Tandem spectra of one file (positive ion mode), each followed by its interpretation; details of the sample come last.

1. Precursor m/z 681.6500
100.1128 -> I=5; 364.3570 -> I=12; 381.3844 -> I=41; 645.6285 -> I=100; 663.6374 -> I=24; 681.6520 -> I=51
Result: Ion formula C42H85N2O4+; adduct and structure open. Class: Fatty Acyls. Confidence 0.98. Eluted at 11.1 min.
Annotated peaks: 100.1128 C6H14N+; 364.3570 C24H46NO+; 381.3844 C24H49N2O+; 645.6285 C42H81N2O2+ (2 H2O lost); 663.6374 C42H83N2O3+ (H2O lost); 681.6520 precursor

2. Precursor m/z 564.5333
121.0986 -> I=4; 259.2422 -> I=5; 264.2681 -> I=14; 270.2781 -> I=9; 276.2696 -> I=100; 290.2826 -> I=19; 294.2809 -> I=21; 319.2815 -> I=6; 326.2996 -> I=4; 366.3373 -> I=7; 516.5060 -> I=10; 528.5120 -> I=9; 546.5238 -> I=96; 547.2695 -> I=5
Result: Ion formula C36H70NO3+; adduct and structure open. Class: Sphingolipids. Confidence 1.00. Eluted at 11.3 min.
Annotated peaks: 259.2422 C19H31+; 264.2681 C18H34N+; 270.2781 C17H36NO+; 276.2696 C19H34N+; 294.2809 C19H36NO+; 366.3373 C23H44NO2+; 528.5120 C36H66NO+ (2 H2O lost); 546.5238 C36H68NO2+ (H2O lost)

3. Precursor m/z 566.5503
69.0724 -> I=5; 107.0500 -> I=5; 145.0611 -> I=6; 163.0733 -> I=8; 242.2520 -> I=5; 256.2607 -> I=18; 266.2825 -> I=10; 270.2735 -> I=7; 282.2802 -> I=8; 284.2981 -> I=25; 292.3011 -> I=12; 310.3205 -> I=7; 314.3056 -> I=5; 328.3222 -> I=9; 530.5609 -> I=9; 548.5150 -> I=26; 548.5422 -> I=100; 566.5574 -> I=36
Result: C36H72NO3+; most likely C36H71NO3 as [M+H]+. No structure assigned. Class: Sphingolipids. Confidence 0.94. Eluted at 11.4 min.
Annotated peaks: 107.0500 C7H7O+; 282.2802 C18H36NO+; 292.3011 C20H38N+; 314.3056 C19H40NO2+; 328.3222 C20H42NO2+; 548.5422 C36H70NO2+ (H2O lost); 566.5574 precursor

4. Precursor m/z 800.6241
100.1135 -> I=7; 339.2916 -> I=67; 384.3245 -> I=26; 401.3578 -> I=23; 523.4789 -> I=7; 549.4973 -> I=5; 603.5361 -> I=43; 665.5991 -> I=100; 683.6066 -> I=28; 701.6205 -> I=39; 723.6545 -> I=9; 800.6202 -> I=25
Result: The ion is best explained as C45H86NO10+. Eluted at 11.5 min.
Annotated peaks: 339.2916 C21H39O3+; 603.5361 C39H71O4+; 800.6202 precursor

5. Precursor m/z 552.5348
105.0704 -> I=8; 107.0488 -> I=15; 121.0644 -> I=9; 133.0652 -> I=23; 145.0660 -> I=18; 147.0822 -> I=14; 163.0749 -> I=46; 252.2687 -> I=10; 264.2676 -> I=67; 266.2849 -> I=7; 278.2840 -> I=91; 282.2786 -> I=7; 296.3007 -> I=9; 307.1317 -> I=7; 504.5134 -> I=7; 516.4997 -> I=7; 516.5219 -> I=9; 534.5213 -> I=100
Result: Level 3: Cer 35:1;O2 | C35H69NO3 | [M+H]+. Eluted at 11.5 min.
Annotated peaks: 105.0704 C8H9+; 107.0488 C7H7O+; 121.0644 C8H9O+; 133.0652 C9H9O+; 252.2687 C17H34N+; 264.2676 C18H34N+; 266.2849 C18H36N+; 278.2840 C19H36N+; 282.2786 C18H36NO+; 504.5134 C34H66NO+ (CH4O2 lost)

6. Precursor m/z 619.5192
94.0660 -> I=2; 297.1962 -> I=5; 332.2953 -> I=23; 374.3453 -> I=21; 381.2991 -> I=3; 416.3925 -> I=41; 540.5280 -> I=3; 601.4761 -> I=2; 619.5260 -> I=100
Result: Unknown. Eluted at 11.6 min.

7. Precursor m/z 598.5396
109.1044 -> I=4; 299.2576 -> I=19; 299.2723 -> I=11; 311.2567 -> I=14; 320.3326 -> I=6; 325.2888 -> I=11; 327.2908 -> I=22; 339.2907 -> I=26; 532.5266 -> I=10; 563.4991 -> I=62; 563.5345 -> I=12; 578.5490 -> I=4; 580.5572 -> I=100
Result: Level 3: DG 33:1 | C36H68O5 | [M+NH4]+. Eluted at 11.6 min.
Annotated peaks: 299.2576 C18H35O3+; 299.2723 C22H35+; 311.2567 C19H35O3+; 320.3326 C22H42N+; 325.2888 C24H37+; 327.2908 C20H39O3+; 339.2907 C21H39O3+

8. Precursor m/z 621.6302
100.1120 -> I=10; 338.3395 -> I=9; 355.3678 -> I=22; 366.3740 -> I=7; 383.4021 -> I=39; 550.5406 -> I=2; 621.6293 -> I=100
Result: C40H81N2O2+; most likely C40H80N2O2 as [M+H]+. No structure assigned. Class: Fatty Acyls. Confidence 0.99. Eluted at 11.9 min.
Annotated peaks: 100.1120 C6H14N+; 355.3678 C22H47N2O+; 366.3740 C24H48NO+; 383.4021 C24H51N2O+; 621.6293 precursor
Chance of each structure for C40H80N2O2 [M+H]+: CCCCCCCCCCCCCCCCCC(=O)NCCCCCCNC(=O)CCCCCCCCCCCCCCC (in silico), p=0.19; N-[(5R)-5-(hexadecanoylamino)hexyl]octadecanamide, CCCCCCCCCCCCCCCCCC(=O)NCCCCC(C)NC(=O)CCCCCCCCCCCCCCC, p=0.07; N-[(2R)-6-(hexadecanoylamino)hexan-2-yl]octadecanamide, CCCCCCCCCCCCCCCCCC(=O)NC(C)CCCCNC(=O)CCCCCCCCCCCCCCC, p=0.04; other, p=0.70

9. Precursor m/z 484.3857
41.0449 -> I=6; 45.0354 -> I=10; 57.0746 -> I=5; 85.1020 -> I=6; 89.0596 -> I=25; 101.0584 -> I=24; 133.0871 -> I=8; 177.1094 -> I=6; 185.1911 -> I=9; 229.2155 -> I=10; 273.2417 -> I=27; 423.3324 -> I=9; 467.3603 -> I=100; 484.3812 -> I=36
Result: C24H54NO8+; most likely C24H50O8 as [M+NH4]+. No structure assigned. Class: Organooxygen compounds. Confidence 0.96. Eluted at 11.9 min.
Annotated peaks: 85.1020 C6H13+; 89.0596 C4H9O2+; 133.0871 C6H13O3+; 185.1911 C12H25O+; 229.2155 C14H29O2+; 423.3324 C22H47O7+ (C2H7NO lost); 467.3603 C24H51O8+ (NH3 lost); 484.3812 precursor
Chance of each structure for C24H50O8 [M+NH4]+: CCCCCCCCCCOCCOCCOCCOCCOCCOCCOCCO, p=0.18; other, p=0.82

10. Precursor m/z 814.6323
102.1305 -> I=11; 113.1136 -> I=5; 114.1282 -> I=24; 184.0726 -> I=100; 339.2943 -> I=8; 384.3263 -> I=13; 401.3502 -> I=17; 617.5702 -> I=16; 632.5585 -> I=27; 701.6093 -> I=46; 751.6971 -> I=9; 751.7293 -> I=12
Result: Level 3: PC 38:2 | C46H88NO8P | [M+H]+. Eluted at 12.0 min.
Annotated peaks: 114.1282 C7H16N+; 184.0726 C5H15NO4P+; 384.3263 C26H42NO+; 701.6093 C45H81O5+

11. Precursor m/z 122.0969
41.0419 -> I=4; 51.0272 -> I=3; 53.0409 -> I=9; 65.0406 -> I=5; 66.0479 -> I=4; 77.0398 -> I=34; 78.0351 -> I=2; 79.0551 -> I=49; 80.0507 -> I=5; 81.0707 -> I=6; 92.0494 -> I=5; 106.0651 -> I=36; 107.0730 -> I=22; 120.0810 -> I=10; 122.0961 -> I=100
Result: C8H12N+; most likely C8H11N as [M+H]+. No structure assigned. Class: Pyridines and derivatives. Confidence 0.99. Eluted at 12.4 min.
Annotated peaks: 79.0551 C6H7+ (C2H5N lost); 80.0507 C5H6N+ (C3H6 lost); 81.0707 C6H9+ (C2H3N lost); 92.0494 C6H6N+ (C2H6 lost); 106.0651 C7H8N+ (CH4 lost); 107.0730 C7H9N+•; 122.0961 precursor
Chance of each structure for C8H11N [M+H]+: 2,4,6-Trimethylpyridine, Cc1cc(C)nc(C)c1, p=0.28; 2,3,6-trimethylpyridine, Cc1ccc(C)c(C)n1, p=0.06; 2,3,5-Trimethylpyridine, Cc1cnc(C)c(C)c1, p=0.04; other, p=0.62

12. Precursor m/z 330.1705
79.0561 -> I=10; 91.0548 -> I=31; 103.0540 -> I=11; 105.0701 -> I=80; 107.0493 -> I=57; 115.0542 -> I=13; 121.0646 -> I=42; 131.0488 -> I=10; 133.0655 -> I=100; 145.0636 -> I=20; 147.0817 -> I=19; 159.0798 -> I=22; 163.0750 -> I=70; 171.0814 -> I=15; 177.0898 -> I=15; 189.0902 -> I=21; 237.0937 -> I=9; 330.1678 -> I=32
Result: [M+NH4]+ of C19H20O4. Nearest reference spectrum 2,2`-{Methylenebis[(4,1-phenylene)oxymethylene]}bis(oxirane), c1cc(OCC2CO2)ccc1Cc1ccc(OCC2CO2)cc1; the fit is partial, so an isomer is as likely. Eluted at 12.4 min.
Annotated peaks: 91.0548 C7H7+; 103.0540 C8H7+; 107.0493 C7H7O+; 115.0542 C9H7+; 121.0646 C8H9O+; 133.0655 C9H9O+; 147.0817 C10H11O+; 159.0798 C11H11O+; 163.0750 C10H11O2+; 171.0814 C12H11O+; 189.0902 C12H13O2+; 330.1678 precursor

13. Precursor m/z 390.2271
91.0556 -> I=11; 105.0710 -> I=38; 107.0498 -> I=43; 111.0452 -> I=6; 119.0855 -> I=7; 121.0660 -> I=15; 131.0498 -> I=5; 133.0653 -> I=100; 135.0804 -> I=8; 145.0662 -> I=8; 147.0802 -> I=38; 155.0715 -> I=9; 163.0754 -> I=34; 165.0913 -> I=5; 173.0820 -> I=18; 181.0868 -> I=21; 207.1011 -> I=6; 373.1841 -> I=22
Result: Ion formula C22H32NO5+; adduct and structure open. Confidence 0.99. Eluted at 12.4 min.
Annotated peaks: 105.0710 C8H9+; 107.0498 C7H7O+; 111.0452 C6H7O2+; 119.0855 C9H11+; 121.0660 C8H9O+; 131.0498 C9H7O+; 133.0653 C9H9O+; 135.0804 C9H11O+; 147.0802 C10H11O+; 155.0715 C8H11O3+; 163.0754 C10H11O2+; 165.0913 C10H13O2+; 173.0820 C8H13O4+; 181.0868 C10H13O3+; 207.1011 C12H15O3+

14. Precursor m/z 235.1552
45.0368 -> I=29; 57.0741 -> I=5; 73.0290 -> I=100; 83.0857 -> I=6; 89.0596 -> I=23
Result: C11H23O5+; most likely C11H22O5 as [M+H]+. No structure assigned. Class: Carboxylic acids and derivatives. Confidence 0.99. Eluted at 12.6 min.
Annotated peaks: 73.0290 C3H5O2+; 83.0857 C6H11+; 89.0596 C4H9O2+
Chance of each structure for C11H22O5 [M+H]+: 2-[2-(2-butoxyethoxy)ethoxy]ethyl formate, CCCCOCCOCCOCCOC=O, p=0.20; other, p=0.80

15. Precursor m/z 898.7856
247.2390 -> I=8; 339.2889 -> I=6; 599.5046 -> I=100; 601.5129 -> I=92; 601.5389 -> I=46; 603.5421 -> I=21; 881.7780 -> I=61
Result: Ion formula C57H104NO6+; adduct and structure open. Class: Glycerolipids. Confidence 1.00. Eluted at 12.7 min.
Annotated peaks: 339.2889 C21H39O3+; 599.5046 C39H67O4+; 601.5389 C36H73O6+

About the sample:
Source given for the study: unidentified soil organisms
Acquired on: TripleTOF 5600
Material: soil
Method: positive mode, TripleTOF 5600
Title: Nitrogen deposition soil samples
Keywords: untargeted soil metabolomics
Accession: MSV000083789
